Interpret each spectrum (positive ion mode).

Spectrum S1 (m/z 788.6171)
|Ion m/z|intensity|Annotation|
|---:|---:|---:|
|184.0735|999|C5H15NO4P+|
|185.0770|49||
Assignment: Level 3: PC 36:1 | C44H86NO8P | [M+H]+.

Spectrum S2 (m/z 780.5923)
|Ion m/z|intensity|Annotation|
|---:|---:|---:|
|361.2732|999|C23H37O3+|
|420.3224|666|C22H47NO4P+|
|118.1234|220|C6H16NO+|
|344.0728|180||
|357.2224|168|C26H29O+|
|88.1125|162|C5H14N+|
|119.0854|161|C9H11+|
|111.1001|147||
|67.0544|143|C5H7+|
Assignment: The ion is C45H83NO7P+. Class: Glycerophospholipids.

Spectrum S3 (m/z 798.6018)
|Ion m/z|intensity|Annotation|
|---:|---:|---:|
|657.5823|999|C43H77O4+ (C2H8NO4P lost)|
|184.0735|653|C5H15NO4P+|
|95.0857|54|C7H11+|
Assignment: The ion is C45H85NO8P+. Class: Glycerophospholipids.

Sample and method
Organism: Homo sapiens
Acquired on: Thermo Q Exactive Orbitrap
Run details: method: positive polarity, reversed-phase C18; material: LNCaP AI cells; extract: butanol-methanol (1:1); strain: LNCaP AI; chromatography: Reversed phase; Acquity CSH C18 (100 x 2.1mm, 1.7um)
Title: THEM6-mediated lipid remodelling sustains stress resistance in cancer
